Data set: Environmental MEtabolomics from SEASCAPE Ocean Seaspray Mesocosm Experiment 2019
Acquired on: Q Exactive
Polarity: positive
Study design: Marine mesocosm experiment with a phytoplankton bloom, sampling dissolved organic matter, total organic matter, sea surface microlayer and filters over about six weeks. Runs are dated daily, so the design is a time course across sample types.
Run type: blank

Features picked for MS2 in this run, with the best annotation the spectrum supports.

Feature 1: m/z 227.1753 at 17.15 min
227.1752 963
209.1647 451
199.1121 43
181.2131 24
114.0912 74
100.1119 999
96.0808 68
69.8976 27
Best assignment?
Ion formula C12H23N2O2+; adduct and structure open. (p = 1.00).
Fragment ions: 96.0808 C6H10N+; 100.1119 C6H14N+; 114.0912 C6H12NO+; 209.1647 C12H21N2O+ loss of H2O; 227.1752 C12H23N2O2+ precursor

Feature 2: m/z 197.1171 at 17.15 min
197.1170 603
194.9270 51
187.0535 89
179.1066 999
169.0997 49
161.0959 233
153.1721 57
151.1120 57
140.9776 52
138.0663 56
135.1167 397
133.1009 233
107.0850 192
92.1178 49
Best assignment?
[M+H]+ of C11H16O3. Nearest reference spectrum Loliolide, C12=CC(=O)OC1(C)CC(O)CC2(C)C; the fit is partial, so an isomer is as likely.
Fragment ions: 107.0850 C8H11+ loss of C3H6O3; 133.1009 C10H13+ loss of CH2O2 + H2O; 135.1167 C10H15+ loss of CH2O3; 151.1120 C10H15O+ loss of CH2O2; 161.0959 C11H13O+ loss of 2 H2O; 179.1066 C11H15O2+ loss of H2O; 197.1170 C11H17O3+ precursor

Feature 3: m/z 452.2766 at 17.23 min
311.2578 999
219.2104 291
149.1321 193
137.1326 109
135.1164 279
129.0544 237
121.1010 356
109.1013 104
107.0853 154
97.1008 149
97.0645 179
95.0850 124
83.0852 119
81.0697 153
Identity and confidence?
LPE 16:1, C21H42NO7P, [M+H]+; lysophosphatidylethanolamine by its class-specific fragments.
Fragment ions: 81.0697 C6H9+; 83.0852 C6H11+; 95.0850 C7H11+; 97.0645 C6H9O+; 97.1008 C7H13+; 107.0853 C8H11+; 109.1013 C8H13+; 121.1010 C9H13+; 129.0544 C6H9O3+; 135.1164 C10H15+; 137.1326 C10H17+; 149.1321 C11H17+; 219.2104 C16H27+; 311.2578 C19H35O3+

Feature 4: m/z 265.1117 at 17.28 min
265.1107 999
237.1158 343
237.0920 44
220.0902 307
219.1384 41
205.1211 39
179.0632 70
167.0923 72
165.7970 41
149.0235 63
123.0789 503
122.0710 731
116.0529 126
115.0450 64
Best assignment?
Ion formula C12H17N4OS+; adduct and structure open. (p = 0.93).
Fragment ions: 116.0529 C5H10NS+; 122.0710 C6H8N3+; 123.0789 C6H9N3+•; 167.0923 C7H11N4O+ loss of C5H6S; 179.0632 C9H11N2S+ loss of C3H6N2O; 220.0902 C11H14N3S+ loss of CH3NO; 237.1158 C11H17N4S+ loss of CO; 265.1107 C12H17N4OS+ precursor

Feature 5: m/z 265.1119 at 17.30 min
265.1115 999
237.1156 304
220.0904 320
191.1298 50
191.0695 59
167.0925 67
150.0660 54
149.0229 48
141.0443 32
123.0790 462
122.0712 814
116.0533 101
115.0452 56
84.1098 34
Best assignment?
Ion formula C12H17N4OS+; adduct and structure open. (p = 0.93).
Fragment ions: 116.0533 C5H10NS+; 122.0712 C6H8N3+; 123.0790 C6H9N3+•; 150.0660 C7H8N3O+; 167.0925 C7H11N4O+ loss of C5H6S; 220.0904 C11H14N3S+ loss of CH3NO; 237.1156 C11H17N4S+ loss of CO; 265.1115 C12H17N4OS+ precursor

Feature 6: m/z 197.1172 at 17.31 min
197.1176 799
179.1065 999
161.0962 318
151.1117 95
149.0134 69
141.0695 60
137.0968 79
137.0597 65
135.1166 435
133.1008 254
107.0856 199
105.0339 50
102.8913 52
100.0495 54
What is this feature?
Loliolide, C11H16O3, [M+H]+, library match (level 2). SMILES CC1(C)CC(O)CC2(C)OC(=O)C=C12.
Fragment ions: 107.0856 C8H11+ loss of C3H6O3; 133.1008 C10H13+ loss of CH2O2 + H2O; 135.1166 C10H15+ loss of CH2O3; 137.0597 C8H9O2+ loss of C3H8O; 137.0968 C9H13O+ loss of C2H4O2; 151.1117 C10H15O+ loss of CH2O2; 161.0962 C11H13O+ loss of 2 H2O; 179.1065 C11H15O2+ loss of H2O; 197.1176 C11H17O3+ precursor

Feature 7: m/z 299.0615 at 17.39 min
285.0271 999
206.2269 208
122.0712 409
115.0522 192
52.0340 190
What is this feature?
Not annotated.

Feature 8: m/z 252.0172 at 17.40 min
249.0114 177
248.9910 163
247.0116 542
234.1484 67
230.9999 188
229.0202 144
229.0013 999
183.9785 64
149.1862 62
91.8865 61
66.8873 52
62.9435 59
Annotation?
Unknown.

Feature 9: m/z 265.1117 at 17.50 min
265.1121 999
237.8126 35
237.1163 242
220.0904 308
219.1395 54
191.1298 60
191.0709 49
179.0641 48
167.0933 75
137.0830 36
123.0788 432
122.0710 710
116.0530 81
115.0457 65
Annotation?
Ion formula C12H17N4OS+; adduct and structure open. (p = 0.93).
Fragment ions: 116.0530 C5H10NS+; 122.0710 C6H8N3+; 123.0788 C6H9N3+•; 167.0933 C7H11N4O+ loss of C5H6S; 179.0641 C9H11N2S+ loss of C3H6N2O; 220.0904 C11H14N3S+ loss of CH3NO; 237.1163 C11H17N4S+ loss of CO; 265.1121 C12H17N4OS+ precursor

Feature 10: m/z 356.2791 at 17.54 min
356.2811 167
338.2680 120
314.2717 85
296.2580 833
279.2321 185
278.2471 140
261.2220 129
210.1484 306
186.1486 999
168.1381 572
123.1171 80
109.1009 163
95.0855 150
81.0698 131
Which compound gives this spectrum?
Ion formula C20H38NO4+; adduct and structure open. (p = 0.98).
Fragment ions: 81.0698 C6H9+; 95.0855 C7H11+; 109.1009 C8H13+; 123.1171 C9H15+; 168.1381 C10H18NO+; 186.1486 C10H20NO2+; 210.1484 C12H20NO2+; 278.2471 C18H32NO+ loss of C2H6O3; 279.2321 C18H31O2+ loss of C2H7NO2; 296.2580 C18H34NO2+ loss of C2H4O2; 338.2680 C20H36NO3+ loss of H2O; 356.2811 C20H38NO4+ precursor

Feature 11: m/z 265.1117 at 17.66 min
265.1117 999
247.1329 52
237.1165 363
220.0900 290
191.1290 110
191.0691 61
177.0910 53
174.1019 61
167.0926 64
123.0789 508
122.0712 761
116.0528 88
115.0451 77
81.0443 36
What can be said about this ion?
Ion formula C12H17N4OS+; adduct and structure open. (p = 0.93).
Fragment ions: 81.0443 C4H5N2+; 116.0528 C5H10NS+; 122.0712 C6H8N3+; 123.0789 C6H9N3+•; 167.0926 C7H11N4O+ loss of C5H6S; 174.1019 C10H12N3+ loss of C2H5NOS; 191.1290 C10H15N4+ loss of C2H2OS; 220.0900 C11H14N3S+ loss of CH3NO; 237.1165 C11H17N4S+ loss of CO; 265.1117 C12H17N4OS+ precursor

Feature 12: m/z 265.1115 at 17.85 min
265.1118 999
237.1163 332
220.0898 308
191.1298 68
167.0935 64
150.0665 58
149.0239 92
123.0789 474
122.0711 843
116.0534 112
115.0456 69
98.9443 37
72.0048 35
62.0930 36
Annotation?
Ion formula C12H17N4OS+; adduct and structure open. (p = 0.93).
Fragment ions: 116.0534 C5H10NS+; 122.0711 C6H8N3+; 123.0789 C6H9N3+•; 150.0665 C7H8N3O+; 167.0935 C7H11N4O+ loss of C5H6S; 220.0898 C11H14N3S+ loss of CH3NO; 237.1163 C11H17N4S+ loss of CO; 265.1118 C12H17N4OS+ precursor

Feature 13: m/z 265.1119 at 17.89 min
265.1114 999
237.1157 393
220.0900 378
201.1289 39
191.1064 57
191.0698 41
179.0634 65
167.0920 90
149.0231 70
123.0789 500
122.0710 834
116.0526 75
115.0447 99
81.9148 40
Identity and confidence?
Ion formula C12H17N4OS+; adduct and structure open. (p = 0.93).
Fragment ions: 116.0526 C5H10NS+; 122.0710 C6H8N3+; 123.0789 C6H9N3+•; 167.0920 C7H11N4O+ loss of C5H6S; 179.0634 C9H11N2S+ loss of C3H6N2O; 220.0900 C11H14N3S+ loss of CH3NO; 237.1157 C11H17N4S+ loss of CO; 265.1114 C12H17N4OS+ precursor

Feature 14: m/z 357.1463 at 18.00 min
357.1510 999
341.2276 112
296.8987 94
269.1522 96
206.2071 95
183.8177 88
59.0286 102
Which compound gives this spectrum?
Unknown.

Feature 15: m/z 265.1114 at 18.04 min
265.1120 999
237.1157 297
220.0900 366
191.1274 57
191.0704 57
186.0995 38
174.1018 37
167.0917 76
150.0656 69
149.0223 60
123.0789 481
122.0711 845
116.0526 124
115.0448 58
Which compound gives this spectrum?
Ion formula C12H17N4OS+; adduct and structure open. (p = 0.93).
Fragment ions: 116.0526 C5H10NS+; 122.0711 C6H8N3+; 123.0789 C6H9N3+•; 150.0656 C7H8N3O+; 167.0917 C7H11N4O+ loss of C5H6S; 174.1018 C10H12N3+ loss of C2H5NOS; 220.0900 C11H14N3S+ loss of CH3NO; 237.1157 C11H17N4S+ loss of CO; 265.1120 C12H17N4OS+ precursor

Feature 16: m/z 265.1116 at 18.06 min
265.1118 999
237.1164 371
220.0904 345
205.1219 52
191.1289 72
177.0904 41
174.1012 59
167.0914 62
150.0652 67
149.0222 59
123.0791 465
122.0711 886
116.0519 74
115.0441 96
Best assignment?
Ion formula C12H17N4OS+; adduct and structure open. (p = 0.93).
Fragment ions: 116.0519 C5H10NS+; 122.0711 C6H8N3+; 123.0791 C6H9N3+•; 150.0652 C7H8N3O+; 191.1289 C10H15N4+ loss of C2H2OS; 220.0904 C11H14N3S+ loss of CH3NO; 237.1164 C11H17N4S+ loss of CO; 265.1118 C12H17N4OS+ precursor

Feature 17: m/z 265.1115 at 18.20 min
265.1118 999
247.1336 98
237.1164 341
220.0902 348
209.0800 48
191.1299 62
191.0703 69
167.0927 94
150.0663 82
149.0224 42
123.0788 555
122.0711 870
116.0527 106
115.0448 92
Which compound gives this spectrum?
Ion formula C12H17N4OS+; adduct and structure open. (p = 0.93).
Fragment ions: 116.0527 C5H10NS+; 122.0711 C6H8N3+; 123.0788 C6H9N3+•; 150.0663 C7H8N3O+; 167.0927 C7H11N4O+ loss of C5H6S; 220.0902 C11H14N3S+ loss of CH3NO; 237.1164 C11H17N4S+ loss of CO; 265.1118 C12H17N4OS+ precursor

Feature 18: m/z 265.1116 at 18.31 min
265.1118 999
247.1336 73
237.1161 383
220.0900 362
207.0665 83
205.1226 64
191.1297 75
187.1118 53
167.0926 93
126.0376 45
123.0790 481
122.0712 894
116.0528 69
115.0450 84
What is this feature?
Ion formula C12H17N4OS+; adduct and structure open. (p = 0.93).
Fragment ions: 116.0528 C5H10NS+; 122.0712 C6H8N3+; 123.0790 C6H9N3+•; 126.0376 C6H8NS+; 167.0926 C7H11N4O+ loss of C5H6S; 191.1297 C10H15N4+ loss of C2H2OS; 220.0900 C11H14N3S+ loss of CH3NO; 237.1161 C11H17N4S+ loss of CO; 265.1118 C12H17N4OS+ precursor

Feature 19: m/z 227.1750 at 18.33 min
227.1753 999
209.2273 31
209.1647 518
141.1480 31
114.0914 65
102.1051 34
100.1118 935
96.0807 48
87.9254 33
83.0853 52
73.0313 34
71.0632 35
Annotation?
Ion formula C12H23N2O2+; adduct and structure open. (p = 1.00).
Fragment ions: 83.0853 C6H11+; 96.0807 C6H10N+; 100.1118 C6H14N+; 114.0914 C6H12NO+; 209.1647 C12H21N2O+ loss of H2O; 227.1753 C12H23N2O2+ precursor

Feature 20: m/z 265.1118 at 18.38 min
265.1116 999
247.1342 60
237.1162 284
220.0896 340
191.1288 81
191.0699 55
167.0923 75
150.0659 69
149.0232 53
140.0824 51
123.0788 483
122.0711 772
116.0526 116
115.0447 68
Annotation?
Ion formula C12H17N4OS+; adduct and structure open. (p = 0.93).
Fragment ions: 116.0526 C5H10NS+; 122.0711 C6H8N3+; 123.0788 C6H9N3+•; 140.0824 C6H10N3O+; 150.0659 C7H8N3O+; 167.0923 C7H11N4O+ loss of C5H6S; 191.1288 C10H15N4+ loss of C2H2OS; 220.0896 C11H14N3S+ loss of CH3NO; 237.1162 C11H17N4S+ loss of CO; 265.1116 C12H17N4OS+ precursor

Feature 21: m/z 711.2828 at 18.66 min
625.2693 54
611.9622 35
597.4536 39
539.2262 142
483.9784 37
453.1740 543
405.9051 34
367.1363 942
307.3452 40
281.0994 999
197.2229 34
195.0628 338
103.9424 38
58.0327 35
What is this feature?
Ion formula C32H48NaO16+; adduct and structure open. (p = 0.99).
Fragment ions: 195.0628 C8H12NaO4+; 281.0994 C12H18NaO6+; 367.1363 C16H24NaO8+; 539.2262 C30H35O9+; 625.2693 C27H45O16+ loss of C5H3Na

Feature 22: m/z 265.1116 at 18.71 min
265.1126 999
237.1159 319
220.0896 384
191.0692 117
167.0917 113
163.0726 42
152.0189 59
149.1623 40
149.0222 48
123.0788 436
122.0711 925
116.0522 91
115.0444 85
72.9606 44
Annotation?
Ion formula C12H17N4OS+; adduct and structure open. (p = 0.93).
Fragment ions: 116.0522 C5H10NS+; 122.0711 C6H8N3+; 123.0788 C6H9N3+•; 167.0917 C7H11N4O+ loss of C5H6S; 220.0896 C11H14N3S+ loss of CH3NO; 237.1159 C11H17N4S+ loss of CO; 265.1126 C12H17N4OS+ precursor

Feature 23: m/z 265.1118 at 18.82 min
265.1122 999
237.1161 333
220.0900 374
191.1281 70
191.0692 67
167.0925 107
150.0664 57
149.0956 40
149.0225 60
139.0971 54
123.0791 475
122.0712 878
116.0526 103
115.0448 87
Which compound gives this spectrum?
Ion formula C12H17N4OS+; adduct and structure open. (p = 0.93).
Fragment ions: 116.0526 C5H10NS+; 122.0712 C6H8N3+; 123.0791 C6H9N3+•; 139.0971 C6H11N4+; 149.0956 C10H13O+; 150.0664 C7H8N3O+; 167.0925 C7H11N4O+ loss of C5H6S; 191.1281 C10H15N4+ loss of C2H2OS; 220.0900 C11H14N3S+ loss of CH3NO; 237.1161 C11H17N4S+ loss of CO; 265.1122 C12H17N4OS+ precursor

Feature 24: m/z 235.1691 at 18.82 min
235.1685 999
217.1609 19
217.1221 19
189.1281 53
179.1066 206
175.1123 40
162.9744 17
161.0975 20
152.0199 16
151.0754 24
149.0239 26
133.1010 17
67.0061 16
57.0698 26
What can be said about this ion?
Ion formula C15H23O2+; adduct and structure open. (p = 0.98).
Candidates for C15H22O2 [M+H]+, with the chance of each: Petasol, C=C(C)C1CC2(C)C(=CC1=O)CCC(O)C2C (0.13); something else (0.87)
Fragment ions: 57.0698 C4H9+; 133.1010 C10H13+; 151.0754 C9H11O2+ loss of C6H12; 175.1123 C12H15O+ loss of C3H8O; 179.1066 C11H15O2+ loss of C4H8; 189.1281 C13H17O+ loss of C2H6O; 235.1685 C15H23O2+ precursor

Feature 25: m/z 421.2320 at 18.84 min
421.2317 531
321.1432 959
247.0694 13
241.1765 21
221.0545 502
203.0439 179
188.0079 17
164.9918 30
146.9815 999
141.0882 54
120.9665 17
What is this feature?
Ion C18H39NaO7P+, likely [M+Na]+ of C18H39O7P; structure open. (p = 1.00).
Candidates for C18H39O7P [M+Na]+, with the chance of each: Tri(butoxyethyl)phosphate, CCCCOCCOP(=O)(OCCOCCCC)OCCOCCCC (0.17); something else (0.83)
Fragment ions: 141.0882 C6H14NaO2+; 146.9815 C2H5NaO4P+; 203.0439 C6H13NaO4P+; 221.0545 C6H15NaO5P+; 321.1432 C12H27NaO6P+; 421.2317 C18H39NaO7P+ precursor

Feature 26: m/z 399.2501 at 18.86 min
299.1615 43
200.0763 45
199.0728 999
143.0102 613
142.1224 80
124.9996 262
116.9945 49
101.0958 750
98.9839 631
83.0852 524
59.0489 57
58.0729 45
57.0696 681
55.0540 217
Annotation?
Tri(butoxyethyl)phosphate, C18H39O7P, [M+H]+, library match (level 2). SMILES CCCCOCCOP(=O)(OCCOCCCC)OCCOCCCC.
Fragment ions: 55.0540 C4H7+; 57.0696 C4H9+; 59.0489 C3H7O+; 83.0852 C6H11+; 98.9839 H4O4P+; 101.0958 C6H13O+; 124.9996 C2H6O4P+; 143.0102 C2H8O5P+; 199.0728 C6H16O5P+; 299.1615 C12H28O6P+

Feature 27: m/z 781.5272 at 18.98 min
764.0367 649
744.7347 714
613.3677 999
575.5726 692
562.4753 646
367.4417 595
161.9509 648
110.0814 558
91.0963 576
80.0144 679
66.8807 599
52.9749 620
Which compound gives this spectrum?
Not annotated.

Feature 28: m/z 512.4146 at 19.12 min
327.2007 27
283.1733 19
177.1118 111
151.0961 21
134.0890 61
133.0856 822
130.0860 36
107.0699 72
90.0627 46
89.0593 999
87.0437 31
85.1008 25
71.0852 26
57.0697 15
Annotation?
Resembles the [M+NH4]+ spectrum of Polidocanol (CCCCCCCCCCCCOCCOCCOCCOCCOCCOCCOCCOCCOCCO, m/z 600.4681); the precursor differs by -C4H8O2. That gives C26H54O8 ([M+NH4]+). Treat the relationship as a lead only.
Fragment ions: 57.0697 C4H9+; 71.0852 C5H11+; 85.1008 C6H13+; 87.0437 C4H7O2+; 89.0593 C4H9O2+; 107.0699 C4H11O3+; 133.0856 C6H13O3+; 151.0961 C6H15O4+; 177.1118 C8H17O4+; 327.2007 C14H31O8+

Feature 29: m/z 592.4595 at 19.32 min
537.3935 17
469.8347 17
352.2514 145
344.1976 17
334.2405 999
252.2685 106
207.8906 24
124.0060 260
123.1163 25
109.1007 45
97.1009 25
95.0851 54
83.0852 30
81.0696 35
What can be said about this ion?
Ion C32H66NO6S+, likely [M+H]+ of C32H65NO6S; structure open. Likely class: Fatty Acyls. (p = 0.93).
Candidates for C32H65NO6S [M+H]+, with the chance of each: CC(C)CCCCCCCCCCCC(O)C(CS(=O)(=O)O)NC(=O)C(O)CCCCCCCCCCC(C)C (0.23); CCCCCCCCCCCCCCC(O)C(CS(=O)(=O)O)NC(=O)C(O)CCCCCCCCCCCCC (0.03); something else (0.74)
Fragment ions: 95.0851 C7H11+; 109.1007 C8H13+; 124.0060 C2H6NO3S+; 252.2685 C17H34N+; 334.2405 C17H36NO3S+; 352.2514 C17H38NO4S+

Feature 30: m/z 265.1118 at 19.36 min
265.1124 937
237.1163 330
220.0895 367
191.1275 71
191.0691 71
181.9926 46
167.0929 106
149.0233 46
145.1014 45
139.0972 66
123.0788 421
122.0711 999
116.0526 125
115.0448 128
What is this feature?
Ion formula C12H17N4OS+; adduct and structure open. (p = 0.93).
Fragment ions: 116.0526 C5H10NS+; 122.0711 C6H8N3+; 123.0788 C6H9N3+•; 139.0972 C6H11N4+; 167.0929 C7H11N4O+ loss of C5H6S; 220.0895 C11H14N3S+ loss of CH3NO; 237.1163 C11H17N4S+ loss of CO; 265.1124 C12H17N4OS+ precursor

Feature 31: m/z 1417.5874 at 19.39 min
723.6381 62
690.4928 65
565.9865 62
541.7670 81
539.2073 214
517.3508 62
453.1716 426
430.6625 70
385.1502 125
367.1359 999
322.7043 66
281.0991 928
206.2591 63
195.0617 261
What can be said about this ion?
Not annotated.

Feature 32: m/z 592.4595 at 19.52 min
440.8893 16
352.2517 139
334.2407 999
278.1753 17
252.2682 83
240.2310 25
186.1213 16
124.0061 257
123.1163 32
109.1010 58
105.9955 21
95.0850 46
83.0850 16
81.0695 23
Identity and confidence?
Ion C32H66NO6S+, likely [M+H]+ of C32H65NO6S; structure open. (p = 0.93).
Candidates for C32H65NO6S [M+H]+, with the chance of each: CC(C)CCCCCCCCCCCC(O)C(CS(=O)(=O)O)NC(=O)C(O)CCCCCCCCCCC(C)C (0.23); CCCCCCCCCCCCCCC(O)C(CS(=O)(=O)O)NC(=O)C(O)CCCCCCCCCCCCC (0.03); something else (0.74)
Fragment ions: 95.0850 C7H11+; 109.1010 C8H13+; 124.0061 C2H6NO3S+; 252.2682 C17H34N+; 334.2407 C17H36NO3S+; 352.2517 C17H38NO4S+

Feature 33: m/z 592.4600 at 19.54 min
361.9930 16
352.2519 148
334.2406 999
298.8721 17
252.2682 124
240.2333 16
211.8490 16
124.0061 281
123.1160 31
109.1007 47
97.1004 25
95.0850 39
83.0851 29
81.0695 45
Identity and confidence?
Ion C32H66NO6S+, likely [M+H]+ of C32H65NO6S; structure open. (p = 0.93).
Candidates for C32H65NO6S [M+H]+, with the chance of each: CC(C)CCCCCCCCCCCC(O)C(CS(=O)(=O)O)NC(=O)C(O)CCCCCCCCCCC(C)C (0.23); CCCCCCCCCCCCCCC(O)C(CS(=O)(=O)O)NC(=O)C(O)CCCCCCCCCCCCC (0.03); something else (0.74)
Fragment ions: 81.0695 C6H9+; 109.1007 C8H13+; 124.0061 C2H6NO3S+; 252.2682 C17H34N+; 334.2406 C17H36NO3S+; 352.2519 C17H38NO4S+
